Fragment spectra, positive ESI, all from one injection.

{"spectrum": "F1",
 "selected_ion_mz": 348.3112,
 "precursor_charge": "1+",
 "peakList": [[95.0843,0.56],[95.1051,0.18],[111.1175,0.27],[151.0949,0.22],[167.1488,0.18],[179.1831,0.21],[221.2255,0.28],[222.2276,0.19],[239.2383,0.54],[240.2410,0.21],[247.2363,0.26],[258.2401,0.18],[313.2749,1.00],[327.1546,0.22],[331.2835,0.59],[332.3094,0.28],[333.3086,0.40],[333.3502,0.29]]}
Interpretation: The ion is C19H42NO4+. Confidence 0.97. Retention 441 s.
Peaks:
331.2835: C19H39O4+ (NH3 lost)
313.2749: C19H37O3+ (H2O + NH3 lost)
258.2401: C15H32NO2+ (C4H10O2 lost)
239.2383: C16H31O+
221.2255: C16H29+
151.0949: C6H15O4+
111.1175: C8H15+
95.0843: C7H11+

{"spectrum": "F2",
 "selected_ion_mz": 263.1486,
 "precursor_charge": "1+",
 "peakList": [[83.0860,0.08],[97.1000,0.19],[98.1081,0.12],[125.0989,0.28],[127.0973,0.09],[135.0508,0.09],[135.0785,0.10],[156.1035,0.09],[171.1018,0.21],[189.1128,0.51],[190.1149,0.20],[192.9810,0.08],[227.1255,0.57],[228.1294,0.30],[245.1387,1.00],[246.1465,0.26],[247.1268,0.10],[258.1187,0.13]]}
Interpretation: Ion C12H23O6+, likely [M+H]+ of C12H22O6; structure open. Class: Hydroxy acids and derivatives. Confidence 0.95. Retention 185 s.
Peaks:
245.1387: C12H21O5+ (H2O lost)
227.1255: C12H19O4+ (2 H2O lost)
189.1128: C9H17O4+ (C3H6O2 lost)
171.1018: C9H15O3+ (C3H8O3 lost)
97.1000: C7H13+
83.0860: C6H11+

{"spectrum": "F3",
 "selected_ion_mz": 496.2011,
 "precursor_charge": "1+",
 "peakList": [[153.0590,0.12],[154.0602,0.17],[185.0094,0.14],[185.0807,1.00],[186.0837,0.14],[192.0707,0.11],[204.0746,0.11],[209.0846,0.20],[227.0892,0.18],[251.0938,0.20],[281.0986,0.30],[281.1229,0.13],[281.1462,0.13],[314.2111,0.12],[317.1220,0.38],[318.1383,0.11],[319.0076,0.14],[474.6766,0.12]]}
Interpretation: The ion is C20H34NO13+. Confidence 0.95. Retention 132 s.
Peaks:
318.1383: C10H24NO10+
317.1220: C14H21O8+
281.1229: C11H21O8+
227.0892: C11H15O5+
185.0807: C9H13O4+
185.0094: C7H5O6+

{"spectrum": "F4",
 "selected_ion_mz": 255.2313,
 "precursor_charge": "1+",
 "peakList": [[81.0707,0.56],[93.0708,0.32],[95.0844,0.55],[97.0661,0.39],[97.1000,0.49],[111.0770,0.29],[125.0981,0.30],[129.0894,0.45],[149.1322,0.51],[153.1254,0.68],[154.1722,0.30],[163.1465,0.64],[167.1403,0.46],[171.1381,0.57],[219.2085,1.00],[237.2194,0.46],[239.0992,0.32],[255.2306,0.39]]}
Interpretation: The ion is C16H31O2+. Confidence 1.00. Retention 369 s.
Peaks:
255.2306: C16H31O2+ precursor
237.2194: C16H29O+ (H2O lost)
219.2085: C16H27+ (2 H2O lost)
171.1381: C10H19O2+ (C6H12 lost)
129.0894: C7H13O2+
97.1000: C7H13+
97.0661: C6H9O+
95.0844: C7H11+
93.0708: C7H9+
81.0707: C6H9+

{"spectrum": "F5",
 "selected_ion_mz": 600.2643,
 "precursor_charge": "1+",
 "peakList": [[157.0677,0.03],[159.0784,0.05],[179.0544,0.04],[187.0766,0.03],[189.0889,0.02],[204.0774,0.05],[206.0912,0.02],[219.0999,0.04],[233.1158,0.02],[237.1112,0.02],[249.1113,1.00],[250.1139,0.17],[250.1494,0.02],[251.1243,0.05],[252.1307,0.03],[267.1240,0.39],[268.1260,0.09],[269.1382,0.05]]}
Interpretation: C28H38O13, [M+NH4]+: Lyoniresinol 9'-glucoside or an isomer (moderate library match). C1(CO)Cc2cc(OC)c(O)c(OC)c2C(c2cc(OC)c(O)c(OC)c2)C1COC1OC(CO)C(O)C(O)C1O The isomer COc1cc(C2c3cc(OC)c(OC4OC(CO)C(O)C(O)C4O)c(OC)c3CC(CO)C2CO)cc(OC)c1O fits about as well. Retention 166 s.
Peaks:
267.1240: C14H19O5+
249.1113: C14H17O4+
237.1112: C13H17O4+
233.1158: C14H17O3+
219.0999: C13H15O3+
187.0766: C12H11O2+

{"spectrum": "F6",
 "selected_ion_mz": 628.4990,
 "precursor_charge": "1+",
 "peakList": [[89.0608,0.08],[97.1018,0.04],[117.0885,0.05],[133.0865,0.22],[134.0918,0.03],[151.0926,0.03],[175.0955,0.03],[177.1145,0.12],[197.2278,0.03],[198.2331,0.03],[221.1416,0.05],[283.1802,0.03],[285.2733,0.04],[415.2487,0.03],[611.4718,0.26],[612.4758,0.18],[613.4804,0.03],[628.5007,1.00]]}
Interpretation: The ion is C32H70NO10+. Class: Organooxygen compounds. Confidence 0.98. Retention 450 s.
Peaks:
628.5007: C32H70NO10+ precursor
611.4718: C32H67O10+ (NH3 lost)
197.2278: C14H29+
175.0955: C8H15O4+
133.0865: C6H13O3+
97.1018: C7H13+
89.0608: C4H9O2+

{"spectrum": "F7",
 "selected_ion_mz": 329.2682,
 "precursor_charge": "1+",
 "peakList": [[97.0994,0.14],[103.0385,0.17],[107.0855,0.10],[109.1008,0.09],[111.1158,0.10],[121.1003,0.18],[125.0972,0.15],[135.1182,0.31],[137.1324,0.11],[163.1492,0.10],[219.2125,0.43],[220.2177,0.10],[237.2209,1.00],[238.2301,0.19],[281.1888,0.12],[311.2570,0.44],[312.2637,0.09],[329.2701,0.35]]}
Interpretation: The ion is C19H37O4+. Confidence 1.00. Retention 415 s.
Peaks:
329.2701: C19H37O4+ precursor
311.2570: C19H35O3+ (H2O lost)
237.2209: C16H29O+ (C3H8O3 lost)
219.2125: C16H27+
163.1492: C12H19+
137.1324: C10H17+
135.1182: C10H15+
125.0972: C8H13O+
121.1003: C9H13+
111.1158: C8H15+
109.1008: C8H13+
107.0855: C8H11+
103.0385: C4H7O3+

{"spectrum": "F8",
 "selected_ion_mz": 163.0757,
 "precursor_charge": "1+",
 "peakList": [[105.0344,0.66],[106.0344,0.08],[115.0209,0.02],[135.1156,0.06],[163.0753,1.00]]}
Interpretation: The ion is C10H11O2+. May be an in-source fragment. Confidence 0.95. Retention 375 s.
Peaks:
163.0753: C10H11O2+ precursor
105.0344: C7H5O+ (C3H6O lost)

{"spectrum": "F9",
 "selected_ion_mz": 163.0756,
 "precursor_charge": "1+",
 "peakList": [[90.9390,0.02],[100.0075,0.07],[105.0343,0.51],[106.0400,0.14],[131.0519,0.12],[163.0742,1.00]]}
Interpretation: The ion is C10H11O2+. Confidence 1.00. Retention 249 s.
Peaks:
163.0742: C10H11O2+ precursor
105.0343: C7H5O+ (C3H6O lost)
Possible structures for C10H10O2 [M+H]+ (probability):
3-methoxy-1-phenylprop-2-en-1-one, COC=CC(=O)c1ccccc1 (0.12)
Benzoylacetone, CC(=O)CC(=O)c1ccccc1 (0.05)
none of these (0.83)

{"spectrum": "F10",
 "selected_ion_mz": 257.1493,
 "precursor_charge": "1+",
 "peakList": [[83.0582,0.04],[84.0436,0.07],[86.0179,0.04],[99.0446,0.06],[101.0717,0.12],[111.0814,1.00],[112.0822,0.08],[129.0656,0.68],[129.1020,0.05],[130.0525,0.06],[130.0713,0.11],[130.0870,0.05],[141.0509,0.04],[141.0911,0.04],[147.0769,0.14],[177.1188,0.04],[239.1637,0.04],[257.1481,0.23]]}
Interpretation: Ion C12H21N2O4+, likely [M+H]+ of C12H20N2O4; structure open. Class: Carboxylic acids and derivatives. Confidence 0.96. Retention 173 s.
Peaks:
257.1481: C12H21N2O4+ precursor
147.0769: C5H11N2O3+
130.0870: C6H12NO2+
129.1020: C6H13N2O+
129.0656: C5H9N2O2+
111.0814: C7H11O+
101.0717: C4H9N2O+
99.0446: C5H7O2+
84.0436: C4H6NO+
Possible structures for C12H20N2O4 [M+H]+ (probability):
N(2)-[(2E)-3-methylhex-2-enoyl]-glutamine, CCCC(C)=CC(=O)NC(CCC(N)=O)C(=O)O (0.30)
none of these (0.70)

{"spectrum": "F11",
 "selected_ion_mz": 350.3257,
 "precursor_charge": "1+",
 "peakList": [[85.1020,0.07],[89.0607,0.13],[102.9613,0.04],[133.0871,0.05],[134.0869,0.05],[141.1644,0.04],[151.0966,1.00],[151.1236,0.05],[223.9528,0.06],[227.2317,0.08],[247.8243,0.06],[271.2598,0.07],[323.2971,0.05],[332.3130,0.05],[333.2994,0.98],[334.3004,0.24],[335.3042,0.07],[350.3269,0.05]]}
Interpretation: Ion C19H44NO4+, likely [M+NH4]+ of C19H40O4; structure open. Confidence 0.94. Retention 436 s.
Peaks:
350.3269: C19H44NO4+ precursor
333.2994: C19H41O4+ (NH3 lost)
332.3130: C19H42NO3+ (H2O lost)
151.0966: C6H15O4+
141.1644: C10H21+
85.1020: C6H13+
Possible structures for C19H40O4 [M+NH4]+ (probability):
2-[2-(2-tridecoxyethoxy)ethoxy]ethanol, CCCCCCCCCCCCCOCCOCCOCCO (0.50)
2-[2-[2-(11-methyldodecoxy)ethoxy]ethoxy]ethanol, CC(C)CCCCCCCCCCOCCOCCOCCO (0.08)
none of these (0.42)

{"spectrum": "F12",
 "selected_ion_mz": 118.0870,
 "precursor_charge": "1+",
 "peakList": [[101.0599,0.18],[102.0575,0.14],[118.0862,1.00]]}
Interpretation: The ion is C5H12NO2+. Confidence 0.92. Retention 68 s.
Peaks:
118.0862: C5H12NO2+ precursor
101.0599: C5H9O2+ (NH3 lost)

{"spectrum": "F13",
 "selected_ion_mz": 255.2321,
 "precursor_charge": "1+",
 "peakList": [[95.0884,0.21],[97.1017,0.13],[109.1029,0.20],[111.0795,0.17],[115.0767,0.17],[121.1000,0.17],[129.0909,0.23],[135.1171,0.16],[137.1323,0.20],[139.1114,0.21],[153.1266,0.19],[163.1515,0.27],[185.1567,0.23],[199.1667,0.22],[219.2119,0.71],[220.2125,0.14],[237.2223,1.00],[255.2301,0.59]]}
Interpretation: The ion is C16H31O2+. Confidence 1.00. Retention 444 s.
Peaks:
255.2301: C16H31O2+ precursor
237.2223: C16H29O+ (H2O lost)
219.2119: C16H27+ (2 H2O lost)
153.1266: C10H17O+
139.1114: C9H15O+
137.1323: C10H17+
135.1171: C10H15+
129.0909: C7H13O2+
121.1000: C9H13+
115.0767: C6H11O2+
111.0795: C7H11O+
97.1017: C7H13+

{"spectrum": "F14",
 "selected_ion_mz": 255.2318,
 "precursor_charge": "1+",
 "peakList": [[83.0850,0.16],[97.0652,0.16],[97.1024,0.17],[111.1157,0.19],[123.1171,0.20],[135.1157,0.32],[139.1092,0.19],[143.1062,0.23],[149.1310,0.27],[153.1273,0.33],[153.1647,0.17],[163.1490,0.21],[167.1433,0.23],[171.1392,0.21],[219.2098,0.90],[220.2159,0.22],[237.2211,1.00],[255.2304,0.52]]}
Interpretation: The ion is C16H31O2+. Confidence 1.00. Retention 443 s.
Peaks:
255.2304: C16H31O2+ precursor
237.2211: C16H29O+ (H2O lost)
219.2098: C16H27+ (2 H2O lost)
171.1392: C10H19O2+ (C6H12 lost)
167.1433: C11H19O+ (C5H12O lost)
153.1647: C11H21+
153.1273: C10H17O+
143.1062: C8H15O2+
135.1157: C10H15+
123.1171: C9H15+
111.1157: C8H15+
97.1024: C7H13+
97.0652: C6H9O+
83.0850: C6H11+

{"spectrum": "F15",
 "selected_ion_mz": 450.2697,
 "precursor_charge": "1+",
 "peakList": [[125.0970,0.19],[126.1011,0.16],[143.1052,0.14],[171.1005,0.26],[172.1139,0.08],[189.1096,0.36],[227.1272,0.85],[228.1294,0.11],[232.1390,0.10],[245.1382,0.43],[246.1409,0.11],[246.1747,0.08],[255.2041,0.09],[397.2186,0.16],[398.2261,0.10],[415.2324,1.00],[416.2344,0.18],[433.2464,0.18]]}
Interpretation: Best ion formula, uncertain: C21H40NO9+. Retention 267 s.
Peaks:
433.2464: C21H37O9+ (NH3 lost)
415.2324: C21H35O8+ (H2O + NH3 lost)
397.2186: C21H33O7+ (2 H2O + NH3 lost)
245.1382: C12H21O5+
227.1272: C12H19O4+
171.1005: C9H15O3+
143.1052: C8H15O2+
125.0970: C8H13O+

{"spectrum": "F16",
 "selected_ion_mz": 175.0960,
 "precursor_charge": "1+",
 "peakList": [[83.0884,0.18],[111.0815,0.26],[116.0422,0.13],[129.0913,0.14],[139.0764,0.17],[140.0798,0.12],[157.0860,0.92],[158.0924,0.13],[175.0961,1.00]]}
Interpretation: [M+H]+ of Suberic acid (C8H14O4); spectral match. O=C(O)CCCCCCC(=O)O No standard was run, so an isomer is possible. Retention 163 s.
Peaks:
175.0961: C8H15O4+ precursor
157.0860: C8H13O3+ (H2O lost)
139.0764: C8H11O2+ (2 H2O lost)
111.0815: C7H11O+ (CH2O2 + H2O lost)

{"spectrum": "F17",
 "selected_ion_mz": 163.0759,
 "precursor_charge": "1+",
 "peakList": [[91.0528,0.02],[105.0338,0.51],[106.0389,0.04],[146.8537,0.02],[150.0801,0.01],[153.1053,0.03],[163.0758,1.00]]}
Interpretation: The ion is C10H11O2+. May be an in-source fragment. Confidence 1.00. Retention 378 s.
Peaks:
163.0758: C10H11O2+ precursor
105.0338: C7H5O+ (C3H6O lost)
91.0528: C7H7+ (C3H4O2 lost)

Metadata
Organism or sample type: Homo sapiens
Acquired on: maXis
Method: C18 positive ESI, maXis Q-TOF
Material: skin swab, Face
Time: week 6.5
Treatment: common beauty products applied
Clinical group: healthy
Study: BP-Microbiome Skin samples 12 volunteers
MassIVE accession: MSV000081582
